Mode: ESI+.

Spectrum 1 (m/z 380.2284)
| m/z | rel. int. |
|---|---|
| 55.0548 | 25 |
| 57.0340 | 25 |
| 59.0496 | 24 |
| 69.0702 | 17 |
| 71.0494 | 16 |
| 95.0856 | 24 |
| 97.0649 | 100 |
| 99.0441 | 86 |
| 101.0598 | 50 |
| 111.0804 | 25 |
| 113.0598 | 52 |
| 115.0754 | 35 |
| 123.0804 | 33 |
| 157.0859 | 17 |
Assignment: Likely formula C17H30O8 ([M+NH4]+, ion C17H34NO8+). It comes off at 136 s.
Peaks: 55.0548 C4H7+ | 57.0340 C3H5O+ | 59.0496 C3H7O+ | 69.0702 C5H9+ | 71.0494 C4H7O+ | 95.0856 C7H11+ | 97.0649 C6H9O+ | 99.0441 C5H7O2+ | 101.0598 C5H9O2+ | 111.0804 C7H11O+ | 113.0598 C6H9O2+ | 115.0754 C6H11O2+ | 123.0804 C8H11O+ | 157.0859 C8H13O3+

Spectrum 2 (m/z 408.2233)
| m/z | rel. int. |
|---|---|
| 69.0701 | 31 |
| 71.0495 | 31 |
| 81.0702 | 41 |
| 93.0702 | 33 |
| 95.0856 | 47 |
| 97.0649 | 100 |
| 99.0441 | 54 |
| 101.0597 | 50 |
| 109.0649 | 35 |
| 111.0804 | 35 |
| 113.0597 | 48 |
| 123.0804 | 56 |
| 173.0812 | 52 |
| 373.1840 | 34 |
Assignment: Likely formula C18H30O9 ([M+NH4]+, ion C18H34NO9+). It comes off at 130 s.
Peaks: 69.0701 C5H9+ | 71.0495 C4H7O+ | 81.0702 C6H9+ | 93.0702 C7H9+ | 95.0856 C7H11+ | 97.0649 C6H9O+ | 99.0441 C5H7O2+ | 101.0597 C5H9O2+ | 109.0649 C7H9O+ | 111.0804 C7H11O+ | 113.0597 C6H9O2+ | 123.0804 C8H11O+ | 173.0812 C8H13O4+ | 373.1840 C18H29O8+ (loss of H2O + NH3)

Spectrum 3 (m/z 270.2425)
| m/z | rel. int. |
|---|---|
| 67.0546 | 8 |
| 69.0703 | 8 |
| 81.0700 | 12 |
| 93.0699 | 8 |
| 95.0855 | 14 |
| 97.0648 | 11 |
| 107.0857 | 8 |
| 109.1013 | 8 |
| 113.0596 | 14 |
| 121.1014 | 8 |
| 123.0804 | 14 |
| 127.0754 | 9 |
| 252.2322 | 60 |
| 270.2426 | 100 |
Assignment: The ion is C16H32NO2+. It comes off at 129 s.
Peaks: 67.0546 C5H7+ | 69.0703 C5H9+ | 81.0700 C6H9+ | 93.0699 C7H9+ | 95.0855 C7H11+ | 97.0648 C6H9O+ | 107.0857 C8H11+ | 109.1013 C8H13+ | 113.0596 C6H9O2+ | 121.1014 C9H13+ | 123.0804 C8H11O+ | 127.0754 C7H11O2+ | 252.2322 C16H30NO+ (loss of H2O) | 270.2426 C16H32NO2+ (precursor)

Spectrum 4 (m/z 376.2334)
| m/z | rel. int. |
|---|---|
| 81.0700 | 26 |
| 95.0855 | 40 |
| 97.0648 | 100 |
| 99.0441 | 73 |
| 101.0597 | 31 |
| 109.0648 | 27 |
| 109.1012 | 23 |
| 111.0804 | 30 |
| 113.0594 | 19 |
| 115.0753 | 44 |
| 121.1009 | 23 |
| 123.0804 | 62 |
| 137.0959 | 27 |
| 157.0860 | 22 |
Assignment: Likely formula C18H30O7 ([M+NH4]+, ion C18H34NO7+). It comes off at 127 s.
Peaks: 81.0700 C6H9+ | 95.0855 C7H11+ | 97.0648 C6H9O+ | 99.0441 C5H7O2+ | 101.0597 C5H9O2+ | 109.0648 C7H9O+ | 109.1012 C8H13+ | 111.0804 C7H11O+ | 113.0594 C6H9O2+ | 115.0753 C6H11O2+ | 121.1009 C9H13+ | 123.0804 C8H11O+ | 137.0959 C9H13O+ | 157.0860 C8H13O3+

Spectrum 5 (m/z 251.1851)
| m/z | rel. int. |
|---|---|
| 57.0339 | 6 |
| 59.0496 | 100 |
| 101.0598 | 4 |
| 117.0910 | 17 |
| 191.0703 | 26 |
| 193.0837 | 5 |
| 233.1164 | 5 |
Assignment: Likely formula C12H26O5 ([M+H]+, ion C12H27O5+). Class: Organooxygen compounds. It comes off at 120 s.
Peaks: 57.0339 C3H5O+ | 59.0496 C3H7O+ | 101.0598 C5H9O2+ | 117.0910 C6H13O2+
Ranked candidates for C12H26O5 [M+H]+: Tetrapropylene glycol, CC(O)COC(C)COC(C)COC(C)CO (0.48) | CC(O)COCC(C)OC(C)COCC(C)O (0.05) | 1-[2-[2-(2-hydroxypropoxy)propoxy]propoxy]propan-2-ol, CC(O)COCC(C)OCC(C)OCC(C)O (0.04) | CC(O)COC(C)COCC(C)OCC(C)O (0.04) | something else (0.39)

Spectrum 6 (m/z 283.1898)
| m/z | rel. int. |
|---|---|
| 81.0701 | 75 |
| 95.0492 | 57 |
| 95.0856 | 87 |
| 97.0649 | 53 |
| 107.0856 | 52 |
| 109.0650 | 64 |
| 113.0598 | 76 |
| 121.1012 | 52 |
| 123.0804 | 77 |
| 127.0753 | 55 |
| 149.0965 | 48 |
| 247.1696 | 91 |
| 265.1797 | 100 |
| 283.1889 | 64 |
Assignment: The ion is C16H27O4+. It comes off at 130 s.
Peaks: 81.0701 C6H9+ | 95.0492 C6H7O+ | 95.0856 C7H11+ | 97.0649 C6H9O+ | 107.0856 C8H11+ | 109.0650 C7H9O+ | 113.0598 C6H9O2+ | 121.1012 C9H13+ | 123.0804 C8H11O+ | 127.0753 C7H11O2+ | 149.0965 C10H13O+ | 247.1696 C16H23O2+ (loss of 2 H2O) | 265.1797 C16H25O3+ (loss of H2O) | 283.1889 C16H27O4+ (precursor)

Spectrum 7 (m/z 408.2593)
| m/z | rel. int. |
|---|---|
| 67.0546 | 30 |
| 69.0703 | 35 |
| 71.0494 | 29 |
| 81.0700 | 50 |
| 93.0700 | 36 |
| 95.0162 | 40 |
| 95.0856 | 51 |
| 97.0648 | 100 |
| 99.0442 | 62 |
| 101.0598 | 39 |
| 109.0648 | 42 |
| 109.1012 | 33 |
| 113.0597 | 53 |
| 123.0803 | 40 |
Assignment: Likely formula C19H34O8 ([M+NH4]+, ion C19H38NO8+). It comes off at 131 s.
Peaks: 67.0546 C5H7+ | 69.0703 C5H9+ | 71.0494 C4H7O+ | 81.0700 C6H9+ | 93.0700 C7H9+ | 95.0856 C7H11+ | 97.0648 C6H9O+ | 99.0442 C5H7O2+ | 101.0598 C5H9O2+ | 109.0648 C7H9O+ | 109.1012 C8H13+ | 113.0597 C6H9O2+ | 123.0803 C8H11O+

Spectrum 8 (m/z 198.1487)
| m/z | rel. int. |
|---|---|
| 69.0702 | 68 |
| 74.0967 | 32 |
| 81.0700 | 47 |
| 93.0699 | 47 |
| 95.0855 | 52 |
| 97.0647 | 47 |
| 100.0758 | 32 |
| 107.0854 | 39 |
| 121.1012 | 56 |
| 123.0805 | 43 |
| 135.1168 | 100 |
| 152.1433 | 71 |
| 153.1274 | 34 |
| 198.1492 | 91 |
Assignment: The ion is C11H20NO2+. It comes off at 126 s.
Peaks: 69.0702 C5H9+ | 74.0967 C4H12N+ | 81.0700 C6H9+ | 93.0699 C7H9+ | 95.0855 C7H11+ | 97.0647 C6H9O+ | 100.0758 C5H10NO+ (loss of C6H10O) | 107.0854 C8H11+ (loss of C3H9NO2) | 121.1012 C9H13+ (loss of C2H7NO2) | 123.0805 C8H11O+ (loss of C3H9NO) | 135.1168 C10H15+ (loss of CH5NO2) | 152.1433 C10H18N+ (loss of CH2O2) | 153.1274 C10H17O+ (loss of CH3NO) | 198.1492 C11H20NO2+ (precursor)

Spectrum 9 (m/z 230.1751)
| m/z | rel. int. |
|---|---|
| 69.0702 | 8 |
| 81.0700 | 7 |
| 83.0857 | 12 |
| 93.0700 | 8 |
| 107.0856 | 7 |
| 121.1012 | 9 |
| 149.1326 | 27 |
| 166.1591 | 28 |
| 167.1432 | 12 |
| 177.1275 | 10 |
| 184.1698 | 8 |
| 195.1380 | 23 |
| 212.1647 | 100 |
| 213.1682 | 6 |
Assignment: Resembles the [M+H]+ spectrum of Dodecanedioic acid (O=C(O)CCCCCCCCCCC(=O)O, m/z 231.1591); the precursor differs by +HN -O. Formula C12H23NO3, [M+H]+. Treat the relationship as a lead only. It comes off at 129 s.
Peaks: 69.0702 C5H9+ | 81.0700 C6H9+ | 83.0857 C6H11+ | 93.0700 C7H9+ | 107.0856 C8H11+ | 121.1012 C9H13+ | 149.1326 C11H17+ (loss of CH7NO3) | 166.1591 C11H20N+ (loss of CH2O2 + H2O) | 167.1432 C11H19O+ (loss of CH5NO2) | 177.1275 C12H17O+ (loss of 2 H2O + NH3) | 184.1698 C11H22NO+ (loss of CH2O2) | 195.1380 C12H19O2+ (loss of H2O + NH3) | 212.1647 C12H22NO2+ (loss of H2O)

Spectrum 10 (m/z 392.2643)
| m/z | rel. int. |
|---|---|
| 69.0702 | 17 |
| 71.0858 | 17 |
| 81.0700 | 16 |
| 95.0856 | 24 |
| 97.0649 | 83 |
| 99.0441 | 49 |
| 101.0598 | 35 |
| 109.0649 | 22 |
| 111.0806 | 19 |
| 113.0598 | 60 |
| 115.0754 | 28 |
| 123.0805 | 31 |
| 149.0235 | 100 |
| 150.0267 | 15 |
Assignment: Likely formula C19H34O7 ([M+NH4]+, ion C19H38NO7+). It comes off at 131 s.
Peaks: 69.0702 C5H9+ | 71.0858 C5H11+ | 81.0700 C6H9+ | 95.0856 C7H11+ | 97.0649 C6H9O+ | 99.0441 C5H7O2+ | 101.0598 C5H9O2+ | 109.0649 C7H9O+ | 111.0806 C7H11O+ | 113.0598 C6H9O2+ | 115.0754 C6H11O2+ | 123.0805 C8H11O+ | 149.0235 C8H5O3+

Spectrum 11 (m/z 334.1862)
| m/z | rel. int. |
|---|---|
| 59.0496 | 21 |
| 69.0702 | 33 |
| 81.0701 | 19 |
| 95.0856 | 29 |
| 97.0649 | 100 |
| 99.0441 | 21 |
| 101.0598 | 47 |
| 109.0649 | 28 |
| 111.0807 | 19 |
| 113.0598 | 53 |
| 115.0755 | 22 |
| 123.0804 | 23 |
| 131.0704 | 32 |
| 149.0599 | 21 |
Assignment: Likely formula C15H24O7 ([M+NH4]+, ion C15H28NO7+). It comes off at 132 s.
Peaks: 59.0496 C3H7O+ | 69.0702 C5H9+ | 81.0701 C6H9+ | 95.0856 C7H11+ | 97.0649 C6H9O+ | 99.0441 C5H7O2+ | 101.0598 C5H9O2+ | 109.0649 C7H9O+ | 111.0807 C7H11O+ | 113.0598 C6H9O2+ | 115.0755 C6H11O2+ | 123.0804 C8H11O+ | 131.0704 C6H11O3+ | 149.0599 C9H9O2+
Ranked candidates for C15H24O7 [M+NH4]+: CC1(C)OCC(C2OC(C)(C)OC2C2OC(C)(C)OC2=O)O1 (0.11) | something else (0.89)

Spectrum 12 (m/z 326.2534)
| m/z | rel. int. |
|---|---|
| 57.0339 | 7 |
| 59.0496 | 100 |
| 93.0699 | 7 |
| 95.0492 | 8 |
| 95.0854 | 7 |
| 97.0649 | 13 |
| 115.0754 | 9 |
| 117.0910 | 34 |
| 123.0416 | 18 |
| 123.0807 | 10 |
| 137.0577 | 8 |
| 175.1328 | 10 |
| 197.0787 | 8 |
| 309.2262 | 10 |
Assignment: The ion is C15H36NO6+. It comes off at 127 s.
Peaks: 57.0339 C3H5O+ | 59.0496 C3H7O+ | 93.0699 C7H9+ | 95.0492 C6H7O+ | 95.0854 C7H11+ | 97.0649 C6H9O+ | 115.0754 C6H11O2+ | 117.0910 C6H13O2+ | 123.0807 C8H11O+ | 175.1328 C9H19O3+ | 309.2262 C15H33O6+ (loss of NH3)
Ranked candidates for C15H32O6 [M+NH4]+: PPG (5), CC(O)COC(C)COC(C)COC(C)COC(C)CO (0.42) | CC(O)COC(C)COCC(C)OCC(C)OCC(C)O (0.11) | something else (0.47)

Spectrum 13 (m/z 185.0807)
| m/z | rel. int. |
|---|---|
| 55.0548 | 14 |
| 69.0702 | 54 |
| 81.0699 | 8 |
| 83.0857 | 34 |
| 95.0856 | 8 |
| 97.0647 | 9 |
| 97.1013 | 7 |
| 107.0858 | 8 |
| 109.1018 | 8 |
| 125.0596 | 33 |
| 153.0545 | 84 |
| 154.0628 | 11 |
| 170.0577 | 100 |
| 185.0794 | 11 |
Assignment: Likely formula C9H12O4 ([M+H]+, ion C9H13O4+). It comes off at 4 s.
Peaks: 55.0548 C4H7+ | 69.0702 C5H9+ | 81.0699 C6H9+ | 83.0857 C6H11+ | 95.0856 C7H11+ (loss of C2H2O4) | 97.0647 C6H9O+ (loss of C3H4O3) | 97.1013 C7H13+ (loss of C2O4) | 107.0858 C8H11+ (loss of CH2O4) | 125.0596 C7H9O2+ (loss of C2H4O2) | 153.0545 C8H9O3+ (loss of CH4O) | 154.0628 C8H10O3+• | 170.0577 C8H10O4+• | 185.0794 C9H13O4+ (precursor)

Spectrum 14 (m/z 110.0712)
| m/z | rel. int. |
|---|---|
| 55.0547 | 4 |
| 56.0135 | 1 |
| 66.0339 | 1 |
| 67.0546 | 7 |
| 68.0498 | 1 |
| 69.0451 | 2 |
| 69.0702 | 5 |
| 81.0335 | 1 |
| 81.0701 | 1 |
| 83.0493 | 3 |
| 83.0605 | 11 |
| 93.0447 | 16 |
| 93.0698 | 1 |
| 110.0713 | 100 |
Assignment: The ion is C5H8N3+. It comes off at 4 s.
Peaks: 55.0547 C4H7+ (loss of CHN3) | 66.0339 C4H4N+ (loss of CH4N2) | 68.0498 C4H6N+ (loss of CH2N2) | 69.0451 C3H5N2+ (loss of C2H3N) | 83.0605 C4H7N2+ (loss of HCN) | 93.0447 C5H5N2+ (loss of NH3) | 110.0713 C5H8N3+ (precursor)

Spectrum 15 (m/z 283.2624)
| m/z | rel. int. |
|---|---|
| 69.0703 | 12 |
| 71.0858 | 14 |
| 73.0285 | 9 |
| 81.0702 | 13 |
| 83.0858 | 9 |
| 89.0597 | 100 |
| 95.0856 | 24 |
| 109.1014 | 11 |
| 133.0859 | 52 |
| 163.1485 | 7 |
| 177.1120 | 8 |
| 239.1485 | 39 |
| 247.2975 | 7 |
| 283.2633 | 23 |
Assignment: The ion is C18H35O2+. It comes off at 113 s.
Peaks: 69.0703 C5H9+ | 71.0858 C5H11+ | 73.0285 C3H5O2+ | 81.0702 C6H9+ | 83.0858 C6H11+ | 95.0856 C7H11+ | 109.1014 C8H13+ | 283.2633 C18H35O2+ (precursor)

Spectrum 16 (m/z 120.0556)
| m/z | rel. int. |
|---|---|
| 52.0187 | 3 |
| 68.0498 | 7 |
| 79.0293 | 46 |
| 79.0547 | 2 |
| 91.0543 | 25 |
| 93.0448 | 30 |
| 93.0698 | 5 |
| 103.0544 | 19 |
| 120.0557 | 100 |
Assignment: The ion is C6H6N3+. It comes off at 5 s.
Peaks: 52.0187 C3H2N+ (loss of C3H4N2) | 79.0293 C4H3N2+ (loss of C2H3N) | 93.0448 C5H5N2+ (loss of HCN) | 120.0557 C6H6N3+ (precursor)

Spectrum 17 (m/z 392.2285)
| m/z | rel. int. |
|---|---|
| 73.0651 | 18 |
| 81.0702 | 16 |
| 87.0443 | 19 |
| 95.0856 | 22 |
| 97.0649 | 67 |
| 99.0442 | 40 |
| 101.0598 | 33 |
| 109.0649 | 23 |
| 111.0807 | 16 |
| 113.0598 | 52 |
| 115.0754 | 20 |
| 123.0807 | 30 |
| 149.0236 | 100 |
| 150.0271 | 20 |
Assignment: Likely formula C18H30O8 ([M+NH4]+, ion C18H34NO8+). It comes off at 132 s.
Peaks: 73.0651 C4H9O+ | 81.0702 C6H9+ | 87.0443 C4H7O2+ | 95.0856 C7H11+ | 97.0649 C6H9O+ | 99.0442 C5H7O2+ | 101.0598 C5H9O2+ | 109.0649 C7H9O+ | 111.0807 C7H11O+ | 113.0598 C6H9O2+ | 115.0754 C6H11O2+ | 123.0807 C8H11O+ | 149.0236 C8H5O3+

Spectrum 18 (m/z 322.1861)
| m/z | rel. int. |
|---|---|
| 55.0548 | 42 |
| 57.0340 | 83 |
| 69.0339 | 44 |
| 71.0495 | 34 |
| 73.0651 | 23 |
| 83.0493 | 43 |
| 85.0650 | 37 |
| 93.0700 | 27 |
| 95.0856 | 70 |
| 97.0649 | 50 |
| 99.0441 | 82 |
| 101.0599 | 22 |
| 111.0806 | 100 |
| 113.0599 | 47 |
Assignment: Likely formula C14H24O7 ([M+NH4]+, ion C14H28NO7+). It comes off at 133 s.
Peaks: 55.0548 C4H7+ | 57.0340 C3H5O+ | 69.0339 C4H5O+ | 71.0495 C4H7O+ | 73.0651 C4H9O+ | 83.0493 C5H7O+ | 85.0650 C5H9O+ | 93.0700 C7H9+ | 95.0856 C7H11+ | 97.0649 C6H9O+ | 99.0441 C5H7O2+ | 101.0599 C5H9O2+ | 111.0806 C7H11O+ | 113.0599 C6H9O2+
Ranked candidates for C14H24O7 [M+NH4]+: OCC(COCC1CO1)(COCC1CO1)COCC1CO1 (0.07) | 1,2,4-tris(oxiran-2-ylmethoxy)pentan-3-ol, CC(OCC1CO1)C(O)C(COCC1CO1)OCC1CO1 (0.03) | something else (0.90)

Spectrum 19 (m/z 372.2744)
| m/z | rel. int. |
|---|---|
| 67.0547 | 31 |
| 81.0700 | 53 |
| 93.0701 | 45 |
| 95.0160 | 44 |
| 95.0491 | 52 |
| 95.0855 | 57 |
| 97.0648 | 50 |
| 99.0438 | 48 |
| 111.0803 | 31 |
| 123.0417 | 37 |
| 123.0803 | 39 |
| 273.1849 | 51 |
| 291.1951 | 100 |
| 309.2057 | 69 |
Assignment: The ion is C20H38NO5+. It comes off at 127 s.
Peaks: 67.0547 C5H7+ | 81.0700 C6H9+ | 93.0701 C7H9+ | 95.0491 C6H7O+ | 95.0855 C7H11+ | 97.0648 C6H9O+ | 99.0438 C5H7O2+ | 111.0803 C7H11O+ | 123.0803 C8H11O+ | 273.1849 C18H25O2+ (loss of C2H13NO3) | 291.1951 C18H27O3+ (loss of C2H11NO2) | 309.2057 C18H29O4+ (loss of C2H9NO)

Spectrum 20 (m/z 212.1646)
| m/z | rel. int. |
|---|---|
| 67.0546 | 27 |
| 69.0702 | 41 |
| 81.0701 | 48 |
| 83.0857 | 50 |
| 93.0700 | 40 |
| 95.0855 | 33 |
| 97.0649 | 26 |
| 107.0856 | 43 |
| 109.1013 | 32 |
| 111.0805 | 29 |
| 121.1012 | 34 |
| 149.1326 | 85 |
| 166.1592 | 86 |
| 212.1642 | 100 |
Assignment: Level 3: related to the [M+H-H2O]+ ion of Dodecanedioic acid, O=C(O)CCCCCCCCCCC(=O)O, with +HN -O (-0.9840 Da). That gives C12H22NO2+. The scaffold is a hypothesis. It comes off at 129 s.
Peaks: 67.0546 C5H7+ | 69.0702 C5H9+ | 81.0701 C6H9+ | 83.0857 C6H11+ | 93.0700 C7H9+ | 95.0855 C7H11+ | 97.0649 C6H9O+ | 107.0856 C8H11+ | 109.1013 C8H13+ | 111.0805 C7H11O+ | 121.1012 C9H13+ (loss of C3H9NO2) | 149.1326 C11H17+ (loss of CH5NO2) | 166.1592 C11H20N+ (loss of CH2O2) | 212.1642 C12H22NO2+ (precursor)
